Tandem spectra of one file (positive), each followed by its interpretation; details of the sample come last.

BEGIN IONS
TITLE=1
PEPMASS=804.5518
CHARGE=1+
146.9825 12 C2H5NaO4P+
184.0757 100
313.2759 8 C19H37O3+
599.4915 7
621.4868 41
622.4942 15
623.5102 11 C41H67O4+
745.4799 26 C41H71NaO8P+
746.4880 13 C41H72NaO8P+•
804.5547 97 C44H80NNaO8P+ precursor
END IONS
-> The ion is C44H80NNaO8P+. Class: Glycerophospholipids. Estimated probability 0.98. Retention 6.7 min.

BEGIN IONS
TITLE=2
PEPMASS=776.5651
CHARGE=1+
124.9880 2
125.0021 5
184.0754 100 C5H15NO4P+
385.2773 15 C25H37O3+
392.2968 5
450.2917 3
478.3310 4 C24H49NO6P+
635.5405 6
636.5485 2
776.5549 13
END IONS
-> The ion is C45H79NO7P+. Class: Glycerophospholipids. Estimated probability 0.98. Retention 6.9 min.

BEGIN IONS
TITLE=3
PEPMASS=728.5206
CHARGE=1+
86.0956 1
125.0007 4
146.9821 3
184.0750 100 C5H15NO4P+
185.0779 6
523.4734 1
545.4576 1
669.4431 2
728.5195 12 C40H75NO8P+ precursor
END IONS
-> [M+H]+ of PC 32:3, C40H74NO8P. Estimated probability 0.97. Retention 7.0 min.

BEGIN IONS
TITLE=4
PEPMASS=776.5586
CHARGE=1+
124.9989 2
184.0749 100 C5H15NO4P+
185.0783 3
307.3044 3
385.2766 10
386.2800 5
392.2971 4
635.5137 2
636.5505 2
776.5588 11 C45H79NO7P+ precursor
END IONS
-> The ion is C45H79NO7P+. Estimated probability 0.98. Retention 7.1 min.

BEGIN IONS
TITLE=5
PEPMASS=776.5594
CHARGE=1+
125.0001 5 C2H6O4P+
184.0755 100 C5H15NO4P+
385.2747 14
392.2870 3
478.3421 3
526.3473 4
635.5361 5
773.5526 4
774.5330 3
776.5563 20 C45H79NO7P+ precursor
END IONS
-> The ion is C45H79NO7P+. Class: Glycerophospholipids. Estimated probability 0.98. Retention 7.1 min.

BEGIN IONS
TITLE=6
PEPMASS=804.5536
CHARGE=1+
86.0970 7 C5H12N+
125.0004 4
146.9853 4
164.9965 4
184.0744 100 C5H15NO4P+
621.4883 19 C34H70O7P+
623.5084 4
745.4843 11 C43H70O8P+
746.4840 6 C42H69NO8P+
804.5547 25 C46H79NO8P+ precursor
END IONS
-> [M+H]+ of PC 38:7, C46H78NO8P. Estimated probability 0.90. Retention 7.1 min.

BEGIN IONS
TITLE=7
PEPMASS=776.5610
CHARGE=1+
119.0891 2
184.0752 100 C5H15NO4P+
185.0793 4
385.2756 18
386.2698 4
392.3026 3
478.3324 4
636.5536 3
774.5912 2
776.5638 12 C45H79NO7P+ precursor
END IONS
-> The ion is C45H79NO7P+. Estimated probability 0.97. Retention 7.1 min.

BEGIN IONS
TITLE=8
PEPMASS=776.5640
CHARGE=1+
125.0015 9 C2H6O4P+
184.0743 100 C5H15NO4P+
307.2980 3
385.2760 24
386.2789 7
392.2938 6 C20H43NO4P+
478.3282 5
635.5483 4
774.6103 3
776.5602 17 C45H79NO7P+ precursor
END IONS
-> The ion is C45H79NO7P+. Class: Glycerophospholipids. Estimated probability 1.00. Retention 7.1 min.

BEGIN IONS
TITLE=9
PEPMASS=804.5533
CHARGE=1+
125.0004 5 C2H6O4P+
146.9810 7
184.0751 100 C5H15NO4P+
331.2156 5
599.5033 4
621.4873 13
622.4930 7
745.4758 9
746.4744 6
804.5555 31
END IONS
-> [M+H]+ of PC 38:7, C46H78NO8P. Estimated probability 0.92. Retention 7.3 min.

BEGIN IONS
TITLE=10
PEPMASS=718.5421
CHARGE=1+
184.0754 33 C5H15NO4P+
264.2707 7 C18H34N+
265.2556 8 C18H33O+
308.2999 6
577.4618 12 C32H66O6P+
577.5215 100 C37H69O4+
578.5234 25
579.5234 7
706.5425 6
718.5362 33 C39H77NO8P+ precursor
END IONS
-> The ion is C39H77NO8P+. Estimated probability 1.00. Retention 7.4 min.

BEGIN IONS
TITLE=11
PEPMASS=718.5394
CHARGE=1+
125.0030 8
149.1375 6
184.0748 47 C5H15NO4P+
308.2984 11 C20H38NO+
475.5569 7
577.4683 8
577.5211 100 C37H69O4+
578.5239 36
579.5317 8
718.5425 50 C39H77NO8P+ precursor
END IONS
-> The ion is C39H77NO8P+. Estimated probability 1.00. Retention 7.4 min.

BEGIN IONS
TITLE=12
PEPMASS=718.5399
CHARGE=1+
87.0417 5
184.0744 31 C5H15NO4P+
239.2381 10 C16H31O+
308.2930 5
339.2902 8 C21H39O3+
423.7746 5
577.5219 100 C37H69O4+
578.4510 5
578.5275 54
718.5374 40 C39H77NO8P+ precursor
END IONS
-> The ion is C39H77NO8P+. Estimated probability 1.00. Retention 7.4 min.

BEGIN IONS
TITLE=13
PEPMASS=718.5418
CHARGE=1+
121.1014 3
184.0759 11
221.2289 2
264.2790 3
265.2549 3
577.4436 5
577.5225 100 C37H69O4+
578.5253 45
579.5241 3
718.5395 36 C39H77NO8P+ precursor
END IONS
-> The ion is C39H77NO8P+. Estimated probability 1.00. Retention 7.7 min.

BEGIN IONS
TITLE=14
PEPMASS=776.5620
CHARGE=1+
184.0762 100 C12H10NO+
294.3194 5 C20H40N+
385.2755 34
386.2793 10
392.2935 9 C20H43NO4P+
478.3277 5
508.2822 4
635.5622 6
636.5394 5
776.5641 23 C45H79NO7P+ precursor
END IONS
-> The ion is C45H79NO7P+. Estimated probability 1.00. Retention 7.7 min.

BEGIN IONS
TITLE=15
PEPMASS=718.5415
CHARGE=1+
184.0743 9 C5H15NO4P+
185.0787 2
239.2426 2
308.2996 4
339.2914 4
577.3991 2
577.5220 100 C37H69O4+
578.5239 29
579.5277 8
718.5381 33 C39H77NO8P+ precursor
END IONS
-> The ion is C39H77NO8P+. Estimated probability 1.00. Retention 7.7 min.

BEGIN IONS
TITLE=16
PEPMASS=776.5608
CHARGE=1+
125.0017 7 C2H6O4P+
184.0754 100 C5H15NO4P+
307.3001 4
385.2762 32
386.2795 12
392.2923 7
393.3079 5
476.3127 4
635.5345 5
776.5668 23 C45H79NO7P+ precursor
END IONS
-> The ion is C45H79NO7P+. Class: Glycerophospholipids. Estimated probability 1.00. Retention 7.7 min.

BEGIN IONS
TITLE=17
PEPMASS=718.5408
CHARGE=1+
111.1160 4
184.0733 11 C9H12O4+•
239.2420 7
265.2560 4 C18H33O+
308.2977 6 C20H38NO+
339.2872 4
577.5224 100 C37H69O4+
578.5258 56
579.5292 7
718.5389 27 C39H77NO8P+ precursor
END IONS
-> The ion is C39H77NO8P+. Estimated probability 1.00. Retention 7.7 min.

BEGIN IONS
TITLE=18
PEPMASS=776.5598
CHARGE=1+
125.0014 5 C2H6O4P+
146.9775 4
184.0754 100 C5H15NO4P+
385.2740 29 C18H42O6P+
386.2779 3
392.2978 6
635.5489 4
755.5434 4
774.5845 5
776.5618 18 C45H79NO7P+ precursor
END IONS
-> The ion is C45H79NO7P+. Class: Glycerophospholipids. Estimated probability 1.00. Retention 7.7 min.

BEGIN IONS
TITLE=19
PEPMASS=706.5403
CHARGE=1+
125.0007 4 C2H6O4P+
184.0751 100 C5H15NO4P+
185.0786 4
706.5404 45 C38H77NO8P+ precursor
END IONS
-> Ion C38H77NO8P+, likely [M+H]+ of C38H76NO8P; structure open. Estimated probability 1.00. Retention 7.8 min.

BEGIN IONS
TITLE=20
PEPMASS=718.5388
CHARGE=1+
95.0867 3
184.0750 6 C5H15NO4P+
239.2405 4
265.2559 5 C18H33O+
577.4149 3
577.4603 6
577.5205 100 C37H69O4+
578.5246 40
579.5265 8
718.5388 47 C39H77NO8P+ precursor
END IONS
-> The ion is C39H77NO8P+. Estimated probability 1.00. Retention 8.2 min.

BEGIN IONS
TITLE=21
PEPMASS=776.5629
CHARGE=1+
184.0748 100 C5H15NO4P+
385.2741 43 C18H42O6P+
386.2786 9
392.2970 10
393.2963 6
597.4962 7
635.5421 10
773.5182 7
774.5603 13
776.5596 32 C45H79NO7P+ precursor
END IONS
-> The ion is C45H79NO7P+. Estimated probability 0.98. Retention 8.2 min.

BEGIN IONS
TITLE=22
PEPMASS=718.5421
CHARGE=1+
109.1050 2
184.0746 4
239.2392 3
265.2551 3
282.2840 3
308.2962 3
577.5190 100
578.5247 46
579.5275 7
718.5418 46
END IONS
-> Fragments are those of a phosphatidylethanolamine. Mass fits PE 34:1, C39H76NO8P, as [M+H]+. Retention 8.3 min.

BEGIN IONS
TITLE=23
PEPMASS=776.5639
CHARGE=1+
184.0749 100 C5H15NO4P+
385.2795 30 C28H35N+•
386.2809 12
392.2928 18 C24H40O4+•
393.2995 9
635.5403 13
721.4709 8
773.5234 8
774.5476 12
776.5636 64 C45H79NO7P+ precursor
END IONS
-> The ion is C45H79NO7P+. Class: Glycerophospholipids. Estimated probability 1.00. Retention 8.3 min.

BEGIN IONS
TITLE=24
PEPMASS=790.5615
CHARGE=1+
86.0957 4
184.0749 100
185.0783 8
352.2833 6
605.5562 46 C39H73O4+
606.5460 18
607.5652 5
653.5453 7
788.6197 21
790.5583 11 C42H81NO10P+ precursor
END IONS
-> Level 3: PS 36:1 | C42H80NO10P | [M+H]+. Retention 8.4 min.

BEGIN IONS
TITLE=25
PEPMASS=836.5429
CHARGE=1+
125.0026 7
184.0742 100
575.5131 6
651.5355 44
652.5400 19
653.5239 5
655.5748 5 C43H75O4+
834.5059 6
834.6028 22
836.5368 26
END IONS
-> PS 40:6, C46H78NO10P, [M+H]+; phosphatidylserine by its class-specific fragments. Retention 8.7 min.

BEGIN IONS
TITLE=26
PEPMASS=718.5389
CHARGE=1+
95.0844 4
117.0926 6 C6H13O2+
121.1064 5
184.0739 12 C5H15NO4P+
239.2389 5 C16H31O+
282.2861 3
577.5206 100 C37H69O4+
578.5222 57
579.5291 5
718.5401 52 C39H77NO8P+ precursor
END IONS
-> The ion is C39H77NO8P+. Estimated probability 1.00. Retention 8.7 min.

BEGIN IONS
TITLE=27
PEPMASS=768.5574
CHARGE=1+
131.0871 8 C10H11+
175.1525 6
184.0746 39 C5H15NO4P+
308.2993 6
341.3008 25
597.4863 6 C32H70O7P+
627.5374 100 C41H71O4+
628.5380 31
629.5485 11
768.5497 38
END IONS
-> The ion is C43H79NO8P+. Estimated probability 0.98. Retention 8.8 min.

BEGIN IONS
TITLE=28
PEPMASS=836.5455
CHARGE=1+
184.0749 100
199.1438 7
341.3084 11 C21H41O3+
649.5244 14
651.5372 97
652.5366 45 C42H70NO4+
653.5400 21
780.5626 7 C44H79NO8P+
834.5978 24
836.5534 33 C46H79NO10P+ precursor
END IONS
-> PS 40:6, C46H78NO10P, [M+H]+; phosphatidylserine by its class-specific fragments. Retention 8.8 min.

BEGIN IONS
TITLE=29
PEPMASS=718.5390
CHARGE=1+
121.1033 3
184.0751 11 C5H15NO4P+
186.1250 2
239.2389 3
265.2539 3
577.4570 6
577.5203 100 C37H69O4+
578.5237 35
579.5242 6
718.5396 50 C39H77NO8P+ precursor
END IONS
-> The ion is C39H77NO8P+. Estimated probability 1.00. Retention 8.8 min.

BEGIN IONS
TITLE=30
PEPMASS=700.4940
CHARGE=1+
86.0972 4
125.0024 4
184.0361 2
184.0753 100 C5H15NO4P+
185.0765 2
186.0779 5
204.0988 2
370.7600 2
698.4025 3
700.4931 33 C38H71NO8P+ precursor
END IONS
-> PC 30:3, C38H70NO8P, [M+H]+; phosphatidylcholine by its class-specific fragments. Retention 8.8 min.

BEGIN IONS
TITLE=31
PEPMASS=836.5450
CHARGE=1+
184.0752 52
341.3058 7 C21H41O3+
385.2770 7 C25H37O3+
398.2741 7 C25H36NO3+
651.5355 100
652.5396 53
833.5170 26
834.5170 12
834.5999 16
836.5452 31 C46H79NO10P+ precursor
END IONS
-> [M+H]+ of PS 40:6, C46H78NO10P (rule-based lipid annotation). Retention 8.8 min.

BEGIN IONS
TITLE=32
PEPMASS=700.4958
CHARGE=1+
125.0030 6
184.0330 5
184.0755 100 C5H15NO4P+
292.0651 3
363.2476 4
581.0637 2
632.4941 2
698.4743 6
698.9424 2
700.4919 27 C38H71NO8P+ precursor
END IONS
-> [M+H]+ of PC 30:3, C38H70NO8P (rule-based lipid annotation). Retention 8.8 min.

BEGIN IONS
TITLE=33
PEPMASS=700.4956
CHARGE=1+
104.1100 6
125.0019 4
152.0454 3
184.0751 100 C5H15NO4P+
305.1527 3
351.2090 3
541.2513 3
696.9789 2
697.4560 3
700.4962 25 C38H71NO8P+ precursor
END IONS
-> PC 30:3, C38H70NO8P, [M+H]+; phosphatidylcholine by its class-specific fragments. Only the total of carbons and double bonds is known. Retention 8.9 min.

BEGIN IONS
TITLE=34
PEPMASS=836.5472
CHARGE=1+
184.0756 59
341.3081 7 C21H41O3+
398.2731 7 C25H36NO3+
651.5363 100
652.5381 41
653.5433 11
833.5201 8
834.5144 8
834.6085 15
836.5396 36
END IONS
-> Lipid: PS 40:6 (C46H78NO10P, [M+H]+). Retention 8.9 min.

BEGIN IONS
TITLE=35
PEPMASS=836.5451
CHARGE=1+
184.0752 53 C5H15NO4P+
341.3067 6 C21H41O3+
398.2690 7 C18H41NO6P+
649.5225 6
651.5316 100
652.5361 47
653.5417 14
834.5341 6
834.6020 12
836.5410 26 C46H79NO10P+ precursor
END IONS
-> Ion C46H79NO10P+, likely [M+H]+ of C46H78NO10P; structure open. Class: Glycerophospholipids. Estimated probability 0.95. Retention 8.9 min.

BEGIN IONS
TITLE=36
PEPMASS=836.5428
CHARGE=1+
184.0751 28
341.3107 7
354.3016 3
385.2733 4 C18H42O6P+
651.4637 5
651.5357 100
652.5349 36
653.5466 7
834.5990 10
836.5452 40 C46H79NO10P+ precursor
END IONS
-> [M+H]+ of PS 40:6, C46H78NO10P (rule-based lipid annotation). Retention 8.9 min.

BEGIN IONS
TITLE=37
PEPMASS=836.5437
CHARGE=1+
155.0128 3
184.0747 29
185.0765 3
341.3030 5
385.2778 5 C25H37O3+
651.5360 100
652.5408 39
653.5467 11
834.5972 11
836.5431 44 C46H79NO10P+ precursor
END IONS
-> Level 3: PS 40:6 | C46H78NO10P | [M+H]+. Retention 8.9 min.

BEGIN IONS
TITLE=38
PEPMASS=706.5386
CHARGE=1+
86.0965 2
117.0916 2
125.0027 4
184.0755 100 C5H15NO4P+
185.0782 7
704.5234 1
706.5385 29 C38H77NO8P+ precursor
END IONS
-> Lipid: PC 30:0 (C38H76NO8P, [M+H]+). Retention 8.9 min.

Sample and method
Source: Mus musculus
Mass spectrometer: Bruker impact HD (Q-TOF)
Preparation in this study: Tissue and biofluid extracts analysed by LC-MS/MS on a Bruker impact HD Q-TOF.
Material: fetal brain
Time: embryonic day 17.5
Treatment: saline (vehicle control)
Study: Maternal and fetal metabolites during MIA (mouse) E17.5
